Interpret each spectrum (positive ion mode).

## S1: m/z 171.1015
156.0936	62
153.0910	45	C9H13O2+ (H2O lost)
143.0855	106
135.0808	61	C9H11O+ (2 H2O lost)
130.0501	191
129.0700	119
128.0624	47
125.0964	280	C8H13O+ (CH2O2 lost)
111.0809	79	C7H11O+ (C2H4O2 lost)
109.1015	52	C8H13+ (CH2O3 lost)
107.0860	334	C8H11+ (CH2O2 + H2O lost)
97.1017	999	C7H13+ (C2H2O3 lost)
97.0653	62	C6H9O+ (C3H6O2 lost)
95.0861	49	C7H11+ (C2H4O3 lost)
93.0704	194	C7H9+ (C2H6O3 lost)
91.0548	79	C7H7+ (C2H8O3 lost)
89.0715	44
87.0446	44	C4H7O2+ (C5H8O lost)
84.0450	228
83.0861	703	C6H11+ (C3H4O3 lost)
83.0498	94	C5H7O+ (C4H8O2 lost)
81.0705	302	C6H9+ (C3H6O3 lost)
79.0549	376	C6H7+ (C3H8O3 lost)
72.0815	51
72.0452	58
Assignment: Composition C9H15O3+; not identified further. RT = 11.0 min.
Structure candidates for C9H14O3 [M+H]+, most likely first: 3-butyl-3-methyloxolane-2,5-dione, CCCCC1(C)CC(=O)OC1=O (0.06); 4-butyloxane-2,6-dione, CCCCC1CC(=O)OC(=O)C1 (0.04); not listed (0.90)

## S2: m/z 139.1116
123.1178	110
123.0806	304	C8H11O+ (CH4 lost)
123.0559	55
123.0441	157
118.9681	97
117.9762	67
117.9691	57
116.9722	385
115.0549	66
113.0715	56
113.0600	245
113.0058	55
100.0762	77
99.0810	327	C6H11O+ (C3H4 lost)
99.0448	106
99.0335	51
98.9849	49
97.0652	234	C6H9O+ (C3H6 lost)
97.0291	72
95.0861	999	C7H11+ (C2H4O lost)
95.0497	680	C6H7O+ (C3H8 lost)
95.0135	402
93.0710	106	C7H9+ (C2H6O lost)
86.0044	125
85.0657	113	C5H9O+ (C4H6 lost)
85.0290	232
83.0864	55	C6H11+ (C3H4O lost)
83.0499	59	C5H7O+ (C4H8 lost)
81.0705	963	C6H9+ (C3H6O lost)
81.0342	152	C5H5O+ (C4H10 lost)
79.0550	165	C6H7+ (C3H8O lost)
72.0453	54
71.0863	465	C5H11+ (C4H4O lost)
71.0499	514	C4H7O+ (C5H8 lost)
71.0136	68
70.0660	72
Assignment: Composition C9H15O+; not identified further. RT = 11.2 min

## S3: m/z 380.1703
364.1694	394
318.1691	139
266.2850	115
248.1286	245	C14H18NO3+ (C5H8O4 lost)
242.1028	125	C11H16NO5+ (C8H10O2 lost)
238.1348	126	C17H18O+•
232.0971	228	C13H14NO3+ (C6H12O4 lost)
223.1439	200
220.1230	205
219.1212	145
218.1187	144	C13H16NO2+ (C6H10O5 lost)
170.0445	165	C7H8NO4+
158.0927	186
158.0244	133
156.0293	147	C6H6NO4+
155.0808	198
154.0498	146	C7H8NO3+
138.0556	103	C7H8NO2+
138.0186	195	C6H4NO3+
137.0966	108	C9H13O+
135.0805	205	C9H11O+
126.0553	169	C6H8NO2+
123.0807	999	C8H11O+
109.1019	103	C8H13+
105.0705	147	C8H9+
95.0861	668	C7H11+
95.0495	153	C6H7O+
94.0736	197
93.0704	559	C7H9+
91.0547	148	C7H7+
88.0401	121	C3H6NO2+
86.0970	221	C5H12N+
81.0705	214	C6H9+
81.0342	278	C5H5O+
79.0549	161	C6H7+
70.0659	184	C4H8N+
Assignment: Composition C19H26NO7+; not identified further. RT = 11.3 min

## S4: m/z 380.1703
364.2837	133
364.1703	353
279.1164	155
254.0842	131
248.1284	217	C14H18NO3+ (C5H8O4 lost)
242.1020	142	C11H16NO5+ (C8H10O2 lost)
232.0972	309	C13H14NO3+ (C6H12O4 lost)
223.1444	122
220.1230	221
219.1203	145
218.1181	136	C13H16NO2+ (C6H10O5 lost)
208.0793	159
200.0921	135	C9H14NO4+ (C10H12O3 lost)
170.0449	135	C7H8NO4+
158.0928	302
154.0497	207	C7H8NO3+
138.0913	115	C8H12NO+
138.0551	149	C7H8NO2+
138.0190	204	C6H4NO3+
135.0805	232	C9H11O+
126.0552	128	C6H8NO2+
123.0807	999	C8H11O+
107.0860	126	C8H11+
105.0705	141	C8H9+
97.0653	118	C6H9O+
95.0861	799	C7H11+
94.0738	173
93.0704	627	C7H9+
91.0549	189	C7H7+
88.0399	137	C3H6NO2+
86.0971	158	C5H12N+
84.0448	140	C4H6NO+
81.0705	288	C6H9+
81.0341	322	C5H5O+
79.0547	164	C6H7+
70.0658	169	C4H8N+
Assignment: Composition C19H26NO7+; not identified further. RT = 11.3 min

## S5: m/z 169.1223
169.1215	59	precursor
151.1118	45	C10H15O+ (H2O lost)
151.0862	76
133.1014	63	C10H13+ (2 H2O lost)
123.1171	191	C9H15+ (CH2O2 lost)
123.0808	150	C8H11O+ (C2H6O lost)
121.0763	47
111.0445	140	C6H7O2+ (C4H10 lost)
109.1016	136	C8H13+ (C2H4O2 lost)
109.0652	247	C7H9O+ (C3H8O lost)
107.0860	46	C8H11+ (C2H6O2 lost)
105.0703	75	C8H9+ (C2H8O2 lost)
99.0446	122	C5H7O2+ (C5H10 lost)
98.0605	40
95.0861	114	C7H11+ (C3H6O2 lost)
95.0497	212	C6H7O+ (C4H10O lost)
93.0704	50	C7H9+ (C3H8O2 lost)
91.0548	52	C7H7+ (C3H10O2 lost)
83.0861	65	C6H11+ (C4H6O2 lost)
83.0498	58	C5H7O+ (C5H10O lost)
81.0705	999	C6H9+ (C4H8O2 lost)
81.0342	199	C5H5O+ (C5H12O lost)
79.0549	114	C6H7+ (C4H10O2 lost)
71.0863	48	C5H11+ (C5H6O2 lost)
71.0499	64	C4H7O+ (C6H10O lost)
70.0658	67
Assignment: Composition C10H17O2+; not identified further. RT = 11.4 min

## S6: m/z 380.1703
364.1694	330
307.1456	77
250.1081	104	C13H16NO4+ (C6H10O3 lost)
248.1277	198	C14H18NO3+ (C5H8O4 lost)
242.1036	130	C11H16NO5+ (C8H10O2 lost)
232.0966	295	C13H14NO3+ (C6H12O4 lost)
224.0920	96	C11H14NO4+ (C8H12O3 lost)
220.1248	101	C17H16+•
208.0794	88
202.1086	90	C9H16NO4+ (C10H10O3 lost)
170.0447	194	C7H8NO4+
158.0927	475
156.0295	123	C6H6NO4+
154.0499	155	C7H8NO3+
138.0918	118	C8H12NO+
138.0187	253	C6H4NO3+
137.0967	102	C9H13O+
135.0808	138	C9H11O+
126.0558	135	C6H8NO2+
123.0807	999	C8H11O+
121.0654	97	C8H9O+
112.0402	85	C5H6NO2+
107.0863	105	C8H11+
107.0499	86	C7H7O+
105.0708	121	C8H9+
97.0656	99	C6H9O+
95.0861	561	C7H11+
95.0499	129	C6H7O+
93.0705	400	C7H9+
91.0551	113	C7H7+
86.0974	95	C5H12N+
84.0454	105	C4H6NO+
81.0706	229	C6H9+
81.0342	297	C5H5O+
79.0551	134	C6H7+
70.0658	215	C4H8N+
Assignment: Composition C19H26NO7+; not identified further. RT = 11.4 min

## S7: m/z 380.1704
364.2872	136
364.1699	414
318.1696	123	C18H24NO4+ (CH2O3 lost)
254.0839	147
250.1074	134	C13H16NO4+ (C6H10O3 lost)
248.1291	195	C14H18NO3+ (C5H8O4 lost)
242.1027	172	C11H16NO5+ (C8H10O2 lost)
232.0970	369	C13H14NO3+ (C6H12O4 lost)
224.0914	121	C11H14NO4+ (C8H12O3 lost)
222.1861	121
220.1255	112	C17H16+•
208.0792	176
170.0446	267	C7H8NO4+
158.0926	459
156.0291	167	C6H6NO4+
154.0500	190	C7H8NO3+
138.0912	162	C8H12NO+
138.0188	255	C6H4NO3+
135.0806	116	C9H11O+
130.0500	109	C5H8NO3+
126.0553	118	C6H8NO2+
123.0807	999	C8H11O+
121.0648	108	C8H9O+
107.0861	142	C8H11+
105.0704	135	C8H9+
97.0654	157	C6H9O+
95.0860	658	C7H11+
95.0497	144	C6H7O+
93.0704	301	C7H9+
91.0548	115	C7H7+
86.0970	123	C5H12N+
84.0450	126	C4H6NO+
81.0705	266	C6H9+
81.0341	306	C5H5O+
79.0548	112	C6H7+
70.0658	212	C4H8N+
Assignment: Composition C19H26NO7+; not identified further. RT = 11.5 min

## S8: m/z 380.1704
364.2865	143
364.1725	301
307.1426	110	C16H21NO5+•
254.0852	318
253.1004	101
250.1077	160	C13H16NO4+ (C6H10O3 lost)
248.1292	209	C14H18NO3+ (C5H8O4 lost)
242.1031	144	C11H16NO5+ (C8H10O2 lost)
232.0972	346	C13H14NO3+ (C6H12O4 lost)
224.0924	147	C11H14NO4+ (C8H12O3 lost)
222.1853	228
208.0791	393
170.0450	202	C7H8NO4+
158.0925	400
156.0289	185	C6H6NO4+
154.0502	191	C7H8NO3+
138.0915	145	C8H12NO+
138.0187	237	C6H4NO3+
135.0809	102	C9H11O+
130.0505	127	C5H8NO3+
126.0555	167	C6H8NO2+
123.0807	999	C8H11O+
121.0651	118	C8H9O+
105.0704	145	C8H9+
97.0654	100	C6H9O+
95.0861	634	C7H11+
95.0497	143	C6H7O+
94.0739	106
93.0704	334	C7H9+
88.0398	116	C3H6NO2+
86.0970	160	C5H12N+
84.0450	122	C4H6NO+
81.0706	249	C6H9+
81.0341	337	C5H5O+
79.0549	112	C6H7+
70.0659	159	C4H8N+
Assignment: Composition C19H26NO7+; not identified further. RT = 11.5 min

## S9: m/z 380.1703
363.2481	199
363.1651	402
319.1882	523
306.1424	572
278.1863	509
247.1155	359
237.1319	239
219.1209	806
218.1174	400	C13H16NO2+ (C6H10O5 lost)
195.0996	227
193.0974	224
190.0855	219
182.0813	226	C9H12NO3+ (C10H14O4 lost)
171.0486	269
170.0448	418	C7H8NO4+
160.0750	282
138.0187	221	C6H4NO3+
136.0840	298
135.0806	369	C9H11O+
126.0550	218	C6H8NO2+
125.0963	262	C8H13O+
109.1015	264	C8H13+
107.0859	399	C8H11+
107.0496	216	C7H7O+
105.0701	319	C8H9+
97.1017	275	C7H13+
95.0860	607	C7H11+
95.0498	248	C6H7O+
94.0737	441
93.0705	999	C7H9+
91.0549	281	C7H7+
88.0399	194	C3H6NO2+
83.0861	210	C6H11+
81.0705	458	C6H9+
79.0549	403	C6H7+
71.0863	252	C5H11+
Assignment: Composition C19H26NO7+; not identified further. RT = 11.5 min

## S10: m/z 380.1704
363.1657	544
349.1537	281	C18H23NO6+•
337.1981	245
319.1883	608
306.1418	709
278.1867	632
247.1152	434
219.1209	742
218.1182	368	C13H16NO2+ (C6H10O5 lost)
204.0678	271
195.1000	294
193.0973	268
190.0862	254	C11H12NO2+ (C8H14O5 lost)
181.0838	226
171.0484	227
170.0449	601	C7H8NO4+
160.0749	356
138.0187	362	C6H4NO3+
136.0841	280
135.0806	360	C9H11O+
131.0855	241	C10H11+
125.0965	443	C8H13O+
121.1013	248	C9H13+
109.1017	287	C8H13+
107.0860	471	C8H11+
105.0702	410	C8H9+
99.0809	323	C6H11O+
97.1016	373	C7H13+
95.0861	813	C7H11+
95.0497	255	C6H7O+
94.0738	514
93.0704	999	C7H9+
91.0547	422	C7H7+
81.0705	576	C6H9+
79.0548	489	C6H7+
71.0861	320	C5H11+
Assignment: Composition C19H26NO7+; not identified further. RT = 11.5 min

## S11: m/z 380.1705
363.1679	367	C19H25NO6+•
349.1541	248
337.1989	797
319.1889	509
306.1417	694
247.1156	535
238.2166	375
237.1320	260
221.1157	375
219.1207	791
218.1179	333	C13H16NO2+ (C6H10O5 lost)
211.0935	614
204.0693	351
182.0808	250	C9H12NO3+ (C10H14O4 lost)
171.0484	396
170.0449	603	C7H8NO4+
160.0754	364	C10H10NO+
140.1434	266	C9H18N+
138.0184	342	C6H4NO3+
135.0804	330	C9H11O+
133.1012	304	C10H13+
125.0964	353	C8H13O+
123.0804	260	C8H11O+
121.1017	246	C9H13+
119.0860	312	C9H11+
107.0859	479	C8H11+
105.0702	396	C8H9+
99.0809	400	C6H11O+
95.0860	799	C7H11+
95.0496	302	C6H7O+
94.0738	332
93.0704	999	C7H9+
91.0548	406	C7H7+
81.0705	670	C6H9+
79.0549	503	C6H7+
71.0862	410	C5H11+
Assignment: Composition C19H26NO7+; not identified further. RT = 11.6 min

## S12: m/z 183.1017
183.1018	368	precursor
165.0911	999	C10H13O2+ (H2O lost)
131.9743	44
118.9676	60
113.9640	71
109.0288	54	C6H5O2+ (C4H10O lost)
81.0341	122	C5H5O+ (C5H10O2 lost)
Assignment: Ion C10H15O3+, likely [M+H]+ of C10H14O3; structure open. RT = 11.6 min

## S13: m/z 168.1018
168.1015	604	precursor
158.0925	79
150.0912	336	C9H12NO+ (H2O lost)
140.1066	73	C8H14NO+ (CO lost)
140.0818	437
140.0341	95
133.0650	65	C9H9O+ (H2O + NH3 lost)
127.0728	86
127.0393	171
126.0916	119	C7H12NO+ (C2H2O lost)
126.0552	132	C6H8NO2+ (C3H6 lost)
124.1124	68	C8H14N+ (CO2 lost)
124.0396	69	C6H6NO2+ (C3H8 lost)
123.0806	90	C8H11O+ (CH3NO lost)
122.0967	312	C8H12N+ (CH2O2 lost)
122.0603	99	C7H8NO+ (C2H6O lost)
117.9596	70
112.0874	82
112.0397	999	C5H6NO2+ (C4H8 lost)
109.0290	144	C6H5O2+ (C3H9N lost)
108.0808	88	C7H10N+ (C2H4O2 lost)
108.0449	100	C6H6NO+ (C3H8O lost)
107.0860	78	C8H11+ (CH3NO2 lost)
105.0703	202	C8H9+ (CH5NO2 lost)
99.0809	757	C6H11O+ (C3H3NO lost)
98.0969	86	C6H12N+ (C3H2O2 lost)
98.0605	61	C5H8NO+ (C4H6O lost)
98.0242	318	C4H4NO2+ (C5H10 lost)
96.0449	433	C5H6NO+ (C4H8O lost)
95.0860	120	C7H11+ (C2H3NO2 lost)
94.0656	100	C6H8N+ (C3H6O2 lost)
81.0705	126	C6H9+ (C3H5NO2 lost)
80.0501	71	C5H6N+ (C4H8O2 lost)
79.0548	107	C6H7+ (C3H7NO2 lost)
71.0862	833	C5H11+ (C4H3NO2 lost)
70.0294	394	C3H4NO+ (C6H10O lost)
Assignment: Composition C9H14NO2+; not identified further. RT = 11.7 min

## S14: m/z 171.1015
156.0940	59
153.0184	81
143.0859	61
130.0501	265
129.0706	106
125.0963	347	C8H13O+ (CH2O2 lost)
125.0602	47	C7H9O2+ (C2H6O lost)
111.0808	89	C7H11O+ (C2H4O2 lost)
111.0447	57	C6H7O2+ (C3H8O lost)
107.0859	316	C8H11+ (CH2O2 + H2O lost)
98.0973	41
97.1017	999	C7H13+ (C2H2O3 lost)
97.0656	62	C6H9O+ (C3H6O2 lost)
95.0864	49	C7H11+ (C2H4O3 lost)
93.0705	134	C7H9+ (C2H6O3 lost)
91.0551	56	C7H7+ (C2H8O3 lost)
89.0716	117
86.0972	52
84.0450	459
83.0862	719	C6H11+ (C3H4O3 lost)
83.0498	108	C5H7O+ (C4H8O2 lost)
81.0705	302	C6H9+ (C3H6O3 lost)
79.0549	322	C6H7+ (C3H8O3 lost)
73.0291	263	C3H5O2+ (C6H10O lost)
72.0815	73
72.0451	95
Assignment: Composition C9H15O3+; not identified further. RT = 11.8 min.
Structure candidates for C9H14O3 [M+H]+, most likely first: 3-butyl-3-methyloxolane-2,5-dione, CCCCC1(C)CC(=O)OC1=O (0.06); 4-butyloxane-2,6-dione, CCCCC1CC(=O)OC(=O)C1 (0.04); not listed (0.90)

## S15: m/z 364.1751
328.1541	146	C19H22NO4+ (2 H2O lost)
250.0708	135	C12H12NO5+ (C7H14O lost)
248.1280	780	C14H18NO3+ (C5H8O3 lost)
230.1175	204	C14H16NO2+ (C5H10O4 lost)
222.0760	278	C11H12NO4+ (C8H14O2 lost)
220.1334	52	C13H18NO2+ (C6H8O4 lost)
204.0655	131	C11H10NO3+ (C8H16O3 lost)
180.0655	129	C9H10NO3+ (C10H16O3 lost)
170.0448	999	C7H8NO4+ (C12H18O2 lost)
152.0342	177	C7H6NO3+
138.0549	96	C7H8NO2+
136.0758	45	C8H10NO+
126.0550	66	C6H8NO2+
108.0811	69	C7H10N+
81.0705	63	C6H9+
Assignment: Composition C19H26NO6+; not identified further. RT = 12.3 min

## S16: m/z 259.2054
259.2056	999	precursor
241.1949	550	C18H25+ (H2O lost)
241.0616	276
223.0505	109
199.1481	246	C15H19+ (C3H8O lost)
196.0638	85
187.1480	286	C14H19+ (C4H8O lost)
185.1326	391	C14H17+ (C4H10O lost)
183.0553	242
175.1480	95	C13H19+ (C5H8O lost)
173.1326	626	C13H17+ (C5H10O lost)
171.1168	332	C13H15+ (C5H12O lost)
168.0682	98
161.1325	189	C12H17+ (C6H10O lost)
159.1169	887	C12H15+ (C6H12O lost)
157.1014	171	C12H13+ (C6H14O lost)
147.1167	399	C11H15+ (C7H12O lost)
145.1013	472	C11H13+ (C7H14O lost)
143.0858	300	C11H11+ (C7H16O lost)
133.1014	491	C10H13+ (C8H14O lost)
131.0857	486	C10H11+ (C8H16O lost)
129.0701	240	C10H9+ (C8H18O lost)
121.1014	125	C9H13+ (C9H14O lost)
119.0860	390	C9H11+ (C9H16O lost)
117.0702	453	C9H9+ (C9H18O lost)
109.1014	70	C8H13+ (C10H14O lost)
107.0857	115	C8H11+ (C10H16O lost)
105.0703	565	C8H9+ (C10H18O lost)
99.0809	100	C6H11O+ (C12H16 lost)
95.0859	197	C7H11+ (C11H16O lost)
93.0703	155	C7H9+ (C11H18O lost)
91.0548	282	C7H7+ (C11H20O lost)
83.0859	82	C6H11+ (C12H16O lost)
81.0706	165	C6H9+ (C12H18O lost)
79.0550	141	C6H7+ (C12H20O lost)
71.0862	98	C5H11+ (C13H16O lost)
Assignment: Composition C18H27O+; not identified further. Likely class: Fatty Acyls. RT = 12.3 min

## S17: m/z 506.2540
506.2509	45	precursor
377.2120	999	C20H34NaO3S+ (C5H7NO3 lost)
345.2398	67	C20H34NaO3+ (C5H7NO3S lost)
329.2450	438	C20H34NaO2+ (C5H7NO4S lost)
327.2292	77	C20H32NaO2+ (C5H9NO4S lost)
192.1124	53
191.1042	154	C10H16NaO2+
177.0889	85	C9H14NaO2+
175.1096	76	C10H16NaO+
152.0318	61	C5H7NNaO3+
139.0240	72	C3H7O6+
Assignment: Ion C25H41NNaO6S+, likely [M+Na]+ of C25H41NO6S; structure open. Likely class: Prenol lipids. RT = 12.4 min

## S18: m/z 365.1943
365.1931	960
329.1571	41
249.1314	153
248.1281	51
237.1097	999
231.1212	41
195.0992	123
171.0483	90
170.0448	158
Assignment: No confident match or formula. RT = 12.5 min

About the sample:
Organism: Streptomyces pratensis
Instrument: Q Exactive
Sample metadata: genotype: wild type; medium: SY; extract: PBS
Data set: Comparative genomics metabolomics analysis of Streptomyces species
